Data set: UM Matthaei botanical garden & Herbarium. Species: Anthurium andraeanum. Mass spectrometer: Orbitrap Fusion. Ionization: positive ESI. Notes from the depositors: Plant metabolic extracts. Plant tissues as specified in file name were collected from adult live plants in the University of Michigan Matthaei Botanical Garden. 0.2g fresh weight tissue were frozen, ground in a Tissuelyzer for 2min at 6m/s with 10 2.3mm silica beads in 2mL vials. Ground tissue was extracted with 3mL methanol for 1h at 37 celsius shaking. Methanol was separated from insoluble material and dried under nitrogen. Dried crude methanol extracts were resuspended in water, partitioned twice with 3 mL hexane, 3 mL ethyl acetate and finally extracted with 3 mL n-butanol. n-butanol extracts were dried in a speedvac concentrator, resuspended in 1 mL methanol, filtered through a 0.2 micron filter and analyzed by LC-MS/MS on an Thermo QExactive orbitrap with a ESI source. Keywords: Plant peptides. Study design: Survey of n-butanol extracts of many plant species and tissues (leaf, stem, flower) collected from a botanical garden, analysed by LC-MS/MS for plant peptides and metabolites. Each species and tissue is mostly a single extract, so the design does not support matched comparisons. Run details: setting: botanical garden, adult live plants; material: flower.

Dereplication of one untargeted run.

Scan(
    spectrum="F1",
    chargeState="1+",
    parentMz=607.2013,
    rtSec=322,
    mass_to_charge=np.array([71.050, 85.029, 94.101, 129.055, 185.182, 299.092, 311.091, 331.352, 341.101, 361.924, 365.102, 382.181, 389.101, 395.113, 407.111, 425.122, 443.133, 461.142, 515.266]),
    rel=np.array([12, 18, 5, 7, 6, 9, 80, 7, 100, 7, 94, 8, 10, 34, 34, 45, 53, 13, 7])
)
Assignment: Neutral formula C29H34O14 ([M+H]+); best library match embinin, SMILES c1cc(-c2cc(=O)c3c(O)c(C4OC(CO)C(O)C(O)C4OC4OC(C)C(O)C(O)C4O)c(OC)cc3o2)ccc1OC. A positional isomer or stereoisomer could give the same spectrum. Class: Flavonoids.
Assigned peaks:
  443.133 C23H23O9+
  425.122 C23H21O8+
  395.113 C22H19O7+
  365.102 C21H17O6+
  341.101 C19H17O6+
  311.091 C18H15O5+
  299.092 C17H15O5+
  129.055 C6H9O3+
  85.029 C4H5O2+
  71.050 C4H7O+

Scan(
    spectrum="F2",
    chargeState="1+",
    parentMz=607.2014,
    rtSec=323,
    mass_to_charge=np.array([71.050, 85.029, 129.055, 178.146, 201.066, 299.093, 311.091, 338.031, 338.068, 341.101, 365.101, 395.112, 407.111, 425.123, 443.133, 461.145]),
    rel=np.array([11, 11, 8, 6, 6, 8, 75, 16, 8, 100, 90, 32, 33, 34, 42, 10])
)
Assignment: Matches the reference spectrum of embinin. Formula C29H34O14, ion [M+H]+, structure OC1C(O)C(C)OC(OC2C(c3c(OC)cc4oc(-c5ccc(OC)cc5)cc(=O)c4c3O)OC(CO)C(O)C2O)C1O. Regioisomers cannot be ruled out by MS2. Belongs to Phenylpropanoids and polyketides > Flavonoids.
Assigned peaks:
  443.133 C23H23O9+
  425.123 C23H21O8+
  395.112 C22H19O7+
  365.101 C21H17O6+
  341.101 C19H17O6+
  311.091 C18H15O5+
  129.055 C6H9O3+
  85.029 C4H5O2+
  71.050 C4H7O+

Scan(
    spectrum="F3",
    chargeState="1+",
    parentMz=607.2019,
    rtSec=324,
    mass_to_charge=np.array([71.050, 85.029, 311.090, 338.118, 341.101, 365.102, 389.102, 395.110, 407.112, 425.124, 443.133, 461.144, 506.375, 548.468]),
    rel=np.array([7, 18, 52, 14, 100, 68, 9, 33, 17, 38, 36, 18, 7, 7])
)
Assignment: Level 2: embinin | C29H34O14 | [M+H]+ | COc1ccc(-c2cc(=O)c3c(O)c(C4OC(CO)C(O)C(O)C4OC4OC(C)C(O)C(O)C4O)c(OC)cc3o2)cc1 Isomers are not excluded. Belongs to Flavonoids.
Assigned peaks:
  443.133 C23H23O9+
  425.124 C23H21O8+
  365.102 C21H17O6+
  341.101 C19H17O6+
  85.029 C4H5O2+
  71.050 C4H7O+

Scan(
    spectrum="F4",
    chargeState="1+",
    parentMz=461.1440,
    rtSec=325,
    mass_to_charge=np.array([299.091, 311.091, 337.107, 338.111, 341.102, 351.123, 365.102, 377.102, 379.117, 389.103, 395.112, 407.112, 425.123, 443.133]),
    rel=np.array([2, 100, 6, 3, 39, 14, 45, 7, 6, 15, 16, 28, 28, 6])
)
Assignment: Ion formula C23H25O10+; adduct and structure open. Confidence 1.00.
Assigned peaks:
  443.133 C23H23O9+
  425.123 C23H21O8+
  407.112 C23H19O7+
  395.112 C22H19O7+
  389.103 C23H17O6+
  379.117 C22H19O6+
  377.102 C22H17O6+
  365.102 C21H17O6+
  351.123 C21H19O5+
  341.102 C19H17O6+
  337.107 C20H17O5+
  311.091 C18H15O5+

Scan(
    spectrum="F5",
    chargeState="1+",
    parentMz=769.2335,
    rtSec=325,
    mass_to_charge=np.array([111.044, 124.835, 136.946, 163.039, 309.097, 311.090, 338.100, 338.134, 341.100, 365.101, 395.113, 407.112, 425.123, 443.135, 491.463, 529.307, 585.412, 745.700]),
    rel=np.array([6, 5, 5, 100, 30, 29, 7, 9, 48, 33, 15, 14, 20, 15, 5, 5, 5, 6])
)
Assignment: Likely formula C38H40O17 ([M+H]+, ion C38H41O17+). Class: Flavonoids. Confidence 0.93.
Assigned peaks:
  443.135 C23H23O9+
  425.123 C23H21O8+
  407.112 C23H19O7+
  395.113 C22H19O7+
  365.101 C21H17O6+
  311.090 C18H15O5+
  309.097 C15H17O7+
  163.039 C9H7O3+
  111.044 C6H7O2+

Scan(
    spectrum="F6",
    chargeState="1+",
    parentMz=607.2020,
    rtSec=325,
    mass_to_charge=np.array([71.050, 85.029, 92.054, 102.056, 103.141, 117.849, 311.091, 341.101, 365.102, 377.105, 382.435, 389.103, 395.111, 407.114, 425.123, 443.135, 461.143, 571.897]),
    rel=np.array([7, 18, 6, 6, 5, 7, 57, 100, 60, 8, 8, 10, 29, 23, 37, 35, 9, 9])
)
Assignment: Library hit: embinin; C29H34O14; [M+H]+; c1cc(-c2cc(=O)c3c(O)c(C4OC(CO)C(O)C(O)C4OC4OC(C)C(O)C(O)C4O)c(OC)cc3o2)ccc1OC. Stereochemistry is not determined. Belongs to Phenylpropanoids and polyketides / Flavonoids.
Assigned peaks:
  443.135 C23H23O9+
  425.123 C23H21O8+
  365.102 C21H17O6+
  341.101 C19H17O6+
  311.091 C18H15O5+
  85.029 C4H5O2+
  71.050 C4H7O+

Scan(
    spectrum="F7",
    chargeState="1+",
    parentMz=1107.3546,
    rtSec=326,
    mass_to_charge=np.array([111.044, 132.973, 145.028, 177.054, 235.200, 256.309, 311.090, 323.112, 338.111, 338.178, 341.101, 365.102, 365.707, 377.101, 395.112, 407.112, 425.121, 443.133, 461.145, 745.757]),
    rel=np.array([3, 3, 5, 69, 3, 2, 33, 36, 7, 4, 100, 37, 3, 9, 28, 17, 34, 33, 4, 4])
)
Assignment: Unknown.

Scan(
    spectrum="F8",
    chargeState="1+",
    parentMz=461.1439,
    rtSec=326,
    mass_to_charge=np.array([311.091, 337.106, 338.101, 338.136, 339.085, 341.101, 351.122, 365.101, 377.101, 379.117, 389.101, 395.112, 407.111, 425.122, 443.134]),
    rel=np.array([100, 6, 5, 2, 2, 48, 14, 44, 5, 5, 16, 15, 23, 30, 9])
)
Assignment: Ion formula C23H25O10+; adduct and structure open. Confidence 1.00.
Assigned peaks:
  443.134 C23H23O9+
  425.122 C23H21O8+
  407.111 C23H19O7+
  395.112 C22H19O7+
  389.101 C23H17O6+
  379.117 C22H19O6+
  377.101 C22H17O6+
  365.101 C21H17O6+
  351.122 C21H19O5+
  341.101 C19H17O6+
  337.106 C20H17O5+
  311.091 C18H15O5+

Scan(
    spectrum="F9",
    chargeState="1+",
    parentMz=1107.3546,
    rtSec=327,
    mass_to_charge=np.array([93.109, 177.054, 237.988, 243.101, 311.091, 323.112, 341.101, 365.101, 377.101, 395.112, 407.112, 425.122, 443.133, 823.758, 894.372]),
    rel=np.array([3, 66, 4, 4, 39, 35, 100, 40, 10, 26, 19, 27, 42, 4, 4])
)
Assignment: Unknown.

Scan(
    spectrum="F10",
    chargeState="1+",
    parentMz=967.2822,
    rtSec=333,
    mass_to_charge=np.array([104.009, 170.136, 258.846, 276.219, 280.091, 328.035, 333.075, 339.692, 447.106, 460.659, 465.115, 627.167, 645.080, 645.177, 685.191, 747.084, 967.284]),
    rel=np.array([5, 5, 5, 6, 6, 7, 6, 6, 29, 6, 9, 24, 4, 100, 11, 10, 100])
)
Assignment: Unknown.

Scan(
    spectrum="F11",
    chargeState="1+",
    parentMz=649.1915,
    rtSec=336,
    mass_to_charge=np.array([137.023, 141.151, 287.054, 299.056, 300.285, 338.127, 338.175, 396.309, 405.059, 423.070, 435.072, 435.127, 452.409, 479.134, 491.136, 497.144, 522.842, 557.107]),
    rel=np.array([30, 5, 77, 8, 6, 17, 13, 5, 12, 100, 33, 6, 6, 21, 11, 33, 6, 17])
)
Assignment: No annotation.

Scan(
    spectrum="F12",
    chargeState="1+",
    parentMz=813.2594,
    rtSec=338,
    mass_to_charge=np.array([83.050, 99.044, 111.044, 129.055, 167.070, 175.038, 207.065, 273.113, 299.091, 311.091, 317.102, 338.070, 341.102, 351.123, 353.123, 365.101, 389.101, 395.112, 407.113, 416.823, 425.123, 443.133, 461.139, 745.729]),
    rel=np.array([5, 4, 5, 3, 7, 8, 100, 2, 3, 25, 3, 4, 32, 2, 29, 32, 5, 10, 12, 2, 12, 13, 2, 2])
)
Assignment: Likely formula C40H44O18 ([M+H]+, ion C40H45O18+). Class: Flavonoids. Confidence 0.98.
Assigned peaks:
  443.133 C23H23O9+
  425.123 C23H21O8+
  407.113 C23H19O7+
  395.112 C22H19O7+
  389.101 C23H17O6+
  365.101 C21H17O6+
  353.123 C17H21O8+
  341.102 C19H17O6+
  311.091 C18H15O5+
  207.065 C11H11O4+
  175.038 C10H7O3+
  167.070 C9H11O3+
  111.044 C6H7O2+
  83.050 C5H7O+

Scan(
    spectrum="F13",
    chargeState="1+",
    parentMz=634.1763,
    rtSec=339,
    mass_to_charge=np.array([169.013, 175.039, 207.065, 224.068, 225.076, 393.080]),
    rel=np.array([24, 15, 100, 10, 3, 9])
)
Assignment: Tentative composition C29H32NO15+. Confidence 0.83.
Assigned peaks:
  393.080 C18H17O10+
  207.065 C11H11O4+
  175.039 C10H7O3+
  169.013 C7H5O5+

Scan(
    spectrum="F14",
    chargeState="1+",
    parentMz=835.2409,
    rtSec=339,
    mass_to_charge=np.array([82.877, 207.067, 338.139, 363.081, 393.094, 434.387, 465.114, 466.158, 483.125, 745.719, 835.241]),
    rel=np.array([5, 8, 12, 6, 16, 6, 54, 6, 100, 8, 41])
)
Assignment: Likely formula C40H44O18 ([M+Na]+, ion C40H44NaO18+). Class: Flavonoids. Confidence 0.97.
Assigned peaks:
  835.241 precursor
  483.125 C23H24NaO10+
  465.114 C23H22NaO9+
  393.094 C20H18NaO7+

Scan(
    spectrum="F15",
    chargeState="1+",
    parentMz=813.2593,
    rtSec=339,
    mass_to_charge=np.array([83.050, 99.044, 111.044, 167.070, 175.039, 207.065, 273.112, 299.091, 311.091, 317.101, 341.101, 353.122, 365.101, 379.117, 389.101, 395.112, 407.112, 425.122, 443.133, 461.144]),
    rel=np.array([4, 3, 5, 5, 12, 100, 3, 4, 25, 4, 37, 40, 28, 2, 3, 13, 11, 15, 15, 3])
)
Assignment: Likely formula C40H44O18 ([M+H]+, ion C40H45O18+). Class: Flavonoids. Confidence 0.98.
Assigned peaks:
  443.133 C23H23O9+
  425.122 C23H21O8+
  407.112 C23H19O7+
  395.112 C22H19O7+
  365.101 C21H17O6+
  353.122 C17H21O8+
  341.101 C19H17O6+
  311.091 C18H15O5+
  207.065 C11H11O4+
  175.039 C10H7O3+
  167.070 C9H11O3+
  111.044 C6H7O2+
  83.050 C5H7O+

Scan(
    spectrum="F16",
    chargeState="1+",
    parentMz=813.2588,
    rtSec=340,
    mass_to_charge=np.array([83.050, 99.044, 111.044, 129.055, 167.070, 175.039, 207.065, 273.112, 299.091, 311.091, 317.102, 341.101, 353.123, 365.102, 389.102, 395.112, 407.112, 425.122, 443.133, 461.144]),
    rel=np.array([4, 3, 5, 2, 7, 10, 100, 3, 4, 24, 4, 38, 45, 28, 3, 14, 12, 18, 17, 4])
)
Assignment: Likely formula C40H44O18 ([M+H]+, ion C40H45O18+). Class: Flavonoids. Confidence 0.98.
Assigned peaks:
  443.133 C23H23O9+
  425.122 C23H21O8+
  407.112 C23H19O7+
  395.112 C22H19O7+
  365.102 C21H17O6+
  353.123 C17H21O8+
  341.101 C19H17O6+
  311.091 C18H15O5+
  299.091 C17H15O5+
  207.065 C11H11O4+
  175.039 C10H7O3+
  167.070 C9H11O3+
  111.044 C6H7O2+

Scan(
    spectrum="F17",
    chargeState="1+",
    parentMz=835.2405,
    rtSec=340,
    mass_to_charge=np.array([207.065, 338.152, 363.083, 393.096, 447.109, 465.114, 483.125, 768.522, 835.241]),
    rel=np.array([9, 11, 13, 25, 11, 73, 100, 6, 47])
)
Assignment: Likely formula C40H44O18 ([M+Na]+, ion C40H44NaO18+). Class: Flavonoids. Confidence 0.99.
Assigned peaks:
  835.241 precursor
  483.125 C23H24NaO10+
  465.114 C23H22NaO9+
  447.109 C25H19O8+
  338.152 C21H22O4+•
  207.065 C11H11O4+

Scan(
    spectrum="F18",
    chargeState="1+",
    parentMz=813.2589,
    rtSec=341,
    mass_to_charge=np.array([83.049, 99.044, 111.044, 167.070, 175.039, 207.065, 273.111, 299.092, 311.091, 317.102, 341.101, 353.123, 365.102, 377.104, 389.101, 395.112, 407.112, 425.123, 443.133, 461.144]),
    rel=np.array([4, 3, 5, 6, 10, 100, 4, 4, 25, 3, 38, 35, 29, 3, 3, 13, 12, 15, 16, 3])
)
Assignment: Likely formula C40H44O18 ([M+H]+, ion C40H45O18+). Class: Flavonoids. Confidence 0.98.
Assigned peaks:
  443.133 C23H23O9+
  425.123 C23H21O8+
  407.112 C23H19O7+
  395.112 C22H19O7+
  365.102 C21H17O6+
  353.123 C17H21O8+
  341.101 C19H17O6+
  311.091 C18H15O5+
  207.065 C11H11O4+
  175.039 C10H7O3+
  167.070 C9H11O3+
  111.044 C6H7O2+

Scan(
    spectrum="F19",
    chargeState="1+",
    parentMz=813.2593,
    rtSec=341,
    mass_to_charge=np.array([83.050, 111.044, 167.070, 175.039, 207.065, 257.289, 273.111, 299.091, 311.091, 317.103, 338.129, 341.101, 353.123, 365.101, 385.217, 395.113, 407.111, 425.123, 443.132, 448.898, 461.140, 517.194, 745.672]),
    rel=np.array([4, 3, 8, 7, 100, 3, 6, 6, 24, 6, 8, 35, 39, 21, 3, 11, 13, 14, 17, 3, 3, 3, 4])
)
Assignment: Likely formula C40H44O18 ([M+H]+, ion C40H45O18+). Class: Flavonoids. Confidence 0.97.
Assigned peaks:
  425.123 C23H21O8+
  407.111 C23H19O7+
  395.113 C22H19O7+
  365.101 C21H17O6+
  353.123 C17H21O8+
  341.101 C19H17O6+
  317.103 C17H17O6+
  311.091 C18H15O5+
  299.091 C17H15O5+
  273.111 C16H17O4+
  207.065 C11H11O4+
  175.039 C10H7O3+
  167.070 C9H11O3+

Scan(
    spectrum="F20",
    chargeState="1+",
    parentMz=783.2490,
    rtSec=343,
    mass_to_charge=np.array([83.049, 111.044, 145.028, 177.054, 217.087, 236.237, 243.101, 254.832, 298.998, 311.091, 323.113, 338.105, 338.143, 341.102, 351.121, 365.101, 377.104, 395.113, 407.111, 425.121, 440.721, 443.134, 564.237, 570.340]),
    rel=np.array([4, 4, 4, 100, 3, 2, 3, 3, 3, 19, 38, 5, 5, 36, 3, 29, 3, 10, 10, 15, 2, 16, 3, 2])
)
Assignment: Likely formula C39H42O17 ([M+H]+, ion C39H43O17+). Class: Flavonoids. Confidence 0.99.
Assigned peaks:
  443.134 C23H23O9+
  425.121 C23H21O8+
  407.111 C23H19O7+
  395.113 C22H19O7+
  365.101 C21H17O6+
  341.102 C19H17O6+
  323.113 C16H19O7+
  311.091 C18H15O5+
  177.054 C10H9O3+
  111.044 C6H7O2+
  83.049 C5H7O+
Candidates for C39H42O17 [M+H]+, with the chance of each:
  COc1ccc(-c2cc(=O)c3c(O)c(C4OC(CO)C(O)C(O)C4OC4OC(C)C(OC(=O)C=Cc5ccc(O)c(OC)c5)C(O)C4O)c(OC)cc3o2)cc1 (in silico): 0.09
  COc1ccc(-c2cc(=O)c3c(O)c(C4OC(CO)C(O)C(O)C4OC4OC(C)C(O)C(O)C4OC(=O)C=Cc4ccc(O)c(OC)c4)c(OC)cc3o2)cc1 (in silico): 0.03
  something else: 0.88

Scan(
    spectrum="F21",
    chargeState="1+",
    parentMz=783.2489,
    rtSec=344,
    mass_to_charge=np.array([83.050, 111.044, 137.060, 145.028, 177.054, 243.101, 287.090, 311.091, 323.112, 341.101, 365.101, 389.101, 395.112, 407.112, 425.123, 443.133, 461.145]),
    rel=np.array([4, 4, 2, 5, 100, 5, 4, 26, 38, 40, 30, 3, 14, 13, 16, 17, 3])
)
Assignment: Likely formula C39H42O17 ([M+H]+, ion C39H43O17+). Class: Flavonoids. Confidence 0.99.
Assigned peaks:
  443.133 C23H23O9+
  425.123 C23H21O8+
  407.112 C23H19O7+
  395.112 C22H19O7+
  365.101 C21H17O6+
  341.101 C19H17O6+
  323.112 C16H19O7+
  311.091 C18H15O5+
  243.101 C15H15O3+
  177.054 C10H9O3+
  145.028 C9H5O2+
  111.044 C6H7O2+
Candidates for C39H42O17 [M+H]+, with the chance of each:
  COc1ccc(-c2cc(=O)c3c(O)c(C4OC(CO)C(O)C(O)C4OC4OC(C)C(OC(=O)C=Cc5ccc(O)c(OC)c5)C(O)C4O)c(OC)cc3o2)cc1 (in silico): 0.09
  COc1ccc(-c2cc(=O)c3c(O)c(C4OC(CO)C(O)C(O)C4OC4OC(C)C(O)C(O)C4OC(=O)C=Cc4ccc(O)c(OC)c4)c(OC)cc3o2)cc1 (in silico): 0.03
  something else: 0.88

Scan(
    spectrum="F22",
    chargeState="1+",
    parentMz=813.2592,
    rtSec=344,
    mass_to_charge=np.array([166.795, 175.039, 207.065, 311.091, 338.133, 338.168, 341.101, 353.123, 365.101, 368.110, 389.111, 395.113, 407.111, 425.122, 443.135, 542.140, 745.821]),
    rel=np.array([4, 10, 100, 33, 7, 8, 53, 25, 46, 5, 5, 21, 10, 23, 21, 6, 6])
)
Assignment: Likely formula C40H44O18 ([M+H]+, ion C40H45O18+). Class: Flavonoids. Confidence 0.96.
Assigned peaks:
  443.135 C23H23O9+
  425.122 C23H21O8+
  407.111 C23H19O7+
  395.113 C22H19O7+
  365.101 C21H17O6+
  353.123 C17H21O8+
  341.101 C19H17O6+
  311.091 C18H15O5+
  207.065 C11H11O4+
  175.039 C10H7O3+
